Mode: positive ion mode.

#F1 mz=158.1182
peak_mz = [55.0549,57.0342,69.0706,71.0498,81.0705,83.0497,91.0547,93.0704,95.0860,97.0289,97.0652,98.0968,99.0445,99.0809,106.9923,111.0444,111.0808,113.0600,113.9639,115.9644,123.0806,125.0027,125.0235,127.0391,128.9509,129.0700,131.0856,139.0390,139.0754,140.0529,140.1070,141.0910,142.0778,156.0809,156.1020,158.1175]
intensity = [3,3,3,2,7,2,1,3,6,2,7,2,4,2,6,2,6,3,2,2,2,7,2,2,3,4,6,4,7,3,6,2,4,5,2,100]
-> Composition C8H16NO2+; not identified further. Observed at 227 s.
Assigned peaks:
- 55.0549 C4H7+
- 57.0342 C3H5O+
- 69.0706 C5H9+ (loss of C3H7NO2)
- 71.0498 C4H7O+ (loss of C4H9NO)
- 81.0705 C6H9+ (loss of C2H7NO2)
- 83.0497 C5H7O+ (loss of C3H9NO)
- 91.0547 C7H7+ (loss of CH9NO2)
- 93.0704 C7H9+ (loss of CH7NO2)
- 95.0860 C7H11+ (loss of CH5NO2)
- 97.0652 C6H9O+ (loss of C2H7NO)
- 99.0445 C5H7O2+ (loss of C3H9N)
- 99.0809 C6H11O+ (loss of C2H5NO)
- 111.0808 C7H11O+ (loss of CH5NO)
- 113.0600 C6H9O2+ (loss of C2H7N)
- 123.0806 C8H11O+ (loss of H2O + NH3)
- 141.0910 C8H13O2+ (loss of NH3)
- 158.1175 C8H16NO2+ precursor

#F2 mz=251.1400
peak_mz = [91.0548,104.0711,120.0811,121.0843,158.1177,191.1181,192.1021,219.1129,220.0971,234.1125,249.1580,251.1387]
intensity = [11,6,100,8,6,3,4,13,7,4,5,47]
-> Composition C13H19N2O3+; not identified further. Class: Carboxylic acids and derivatives. Observed at 228 s.
Assigned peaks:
- 91.0548 C7H7+
- 104.0711 C4H10NO2+
- 120.0811 C8H10N+
- 158.1177 C8H16NO2+ (loss of C5H3NO)
- 219.1129 C12H15N2O2+ (loss of CH4O)
- 220.0971 C12H14NO3+ (loss of CH5N)
- 251.1387 C13H19N2O3+ precursor

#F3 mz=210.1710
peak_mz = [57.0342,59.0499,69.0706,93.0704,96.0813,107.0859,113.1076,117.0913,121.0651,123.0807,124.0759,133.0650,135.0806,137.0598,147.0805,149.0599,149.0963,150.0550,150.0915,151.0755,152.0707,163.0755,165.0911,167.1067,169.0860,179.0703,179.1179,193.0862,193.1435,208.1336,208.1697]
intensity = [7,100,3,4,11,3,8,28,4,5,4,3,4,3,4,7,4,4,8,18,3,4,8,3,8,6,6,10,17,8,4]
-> Likely formula C9H20O4 ([M+NH4]+, ion C9H24NO4+). Class: Organooxygen compounds. Observed at 230 s.
Assigned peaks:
- 57.0342 C3H5O+
- 59.0499 C3H7O+
- 117.0913 C6H13O2+ (loss of C3H11NO2)
- 193.1435 C9H21O4+ (loss of NH3)

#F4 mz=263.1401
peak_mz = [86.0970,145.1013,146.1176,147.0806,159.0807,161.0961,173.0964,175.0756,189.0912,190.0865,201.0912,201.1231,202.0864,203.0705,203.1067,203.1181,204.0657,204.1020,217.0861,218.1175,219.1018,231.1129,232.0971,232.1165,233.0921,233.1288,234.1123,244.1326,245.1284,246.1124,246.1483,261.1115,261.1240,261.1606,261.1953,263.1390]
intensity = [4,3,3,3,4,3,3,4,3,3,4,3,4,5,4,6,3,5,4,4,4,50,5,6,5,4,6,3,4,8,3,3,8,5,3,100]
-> Composition C14H19N2O3+; not identified further. Observed at 233 s.
Assigned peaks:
- 86.0970 C5H12N+
- 145.1013 C11H13+
- 147.0806 C10H11O+
- 159.0807 C11H11O+
- 161.0961 C11H13O+
- 173.0964 C12H13O+ (loss of C2H6N2O2)
- 175.0756 C11H11O2+ (loss of C3H8N2O)
- 189.0912 C12H13O2+ (loss of C2H6N2O)
- 190.0865 C11H12NO2+ (loss of C3H7NO)
- 201.0912 C13H13O2+ (loss of CH6N2O)
- 202.0864 C12H12NO2+ (loss of C2H7NO)
- 203.0705 C12H11O3+ (loss of C2H8N2)
- 203.1067 C13H15O2+ (loss of CH4N2O)
- 203.1181 C12H15N2O+ (loss of C2H4O2)
- 204.0657 C11H10NO3+ (loss of C3H9N)
- 204.1020 C12H14NO2+ (loss of C2H5NO)
- 217.0861 C13H13O3+ (loss of CH6N2)
- 218.1175 C13H16NO2+ (loss of CH3NO)
- 219.1018 C13H15O3+ (loss of CH4N2)
- 231.1129 C13H15N2O2+ (loss of CH4O)
- 232.0971 C13H14NO3+ (loss of CH5N)
- 233.0921 C12H13N2O3+ (loss of C2H6)
- 233.1288 C13H17N2O2+ (loss of CH2O)
- 234.1123 C13H16NO3+ (loss of CH3N)
- 245.1284 C14H17N2O2+ (loss of H2O)
- 246.1124 C14H16NO3+ (loss of NH3)
- 263.1390 C14H19N2O3+ precursor

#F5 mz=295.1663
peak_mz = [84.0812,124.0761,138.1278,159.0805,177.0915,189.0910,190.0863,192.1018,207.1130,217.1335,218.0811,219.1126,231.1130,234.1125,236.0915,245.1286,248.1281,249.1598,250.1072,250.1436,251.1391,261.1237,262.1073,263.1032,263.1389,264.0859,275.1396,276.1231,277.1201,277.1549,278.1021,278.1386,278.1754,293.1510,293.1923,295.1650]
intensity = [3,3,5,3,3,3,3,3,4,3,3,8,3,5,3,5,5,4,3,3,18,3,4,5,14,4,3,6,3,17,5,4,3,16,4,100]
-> Composition C15H23N2O4+; not identified further. Observed at 227 s.
Assigned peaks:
- 84.0812 C5H10N+
- 124.0761 C7H10NO+
- 138.1278 C9H16N+
- 159.0805 C11H11O+
- 177.0915 C11H13O2+
- 189.0910 C12H13O2+
- 190.0863 C11H12NO2+
- 192.1018 C11H14NO2+
- 207.1130 C11H15N2O2+ (loss of C4H8O2)
- 217.1335 C13H17N2O+ (loss of C2H6O3)
- 218.0811 C12H12NO3+ (loss of C3H11NO)
- 219.1126 C12H15N2O2+ (loss of C3H8O2)
- 231.1130 C13H15N2O2+ (loss of C2H8O2)
- 234.1125 C13H16NO3+ (loss of C2H7NO)
- 236.0915 C12H14NO4+ (loss of C3H9N)
- 245.1286 C14H17N2O2+ (loss of CH6O2)
- 248.1281 C14H18NO3+ (loss of CH5NO)
- 249.1598 C14H21N2O2+ (loss of CH2O2)
- 250.1072 C13H16NO4+ (loss of C2H7N)
- 250.1436 C14H20NO3+ (loss of CH3NO)
- 251.1391 C13H19N2O3+ (loss of C2H4O)
- 261.1237 C14H17N2O3+ (loss of CH6O)
- 263.1389 C14H19N2O3+ (loss of CH4O)
- 277.1549 C15H21N2O3+ (loss of H2O)
- 278.1386 C15H20NO4+ (loss of NH3)
- 295.1650 C15H23N2O4+ precursor

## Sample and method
Listed for the study as a whole: Synechococcus, environmental samples
Instrument: Q Exactive HF-X
Preparation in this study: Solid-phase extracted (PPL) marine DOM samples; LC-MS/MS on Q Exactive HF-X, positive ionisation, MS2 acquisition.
Method: positive mode, MS2, Q Exactive HF-X
Project: DOM Interlab-LCMS 2021 - lab 18
Keywords: DOM, Interlab LCMS
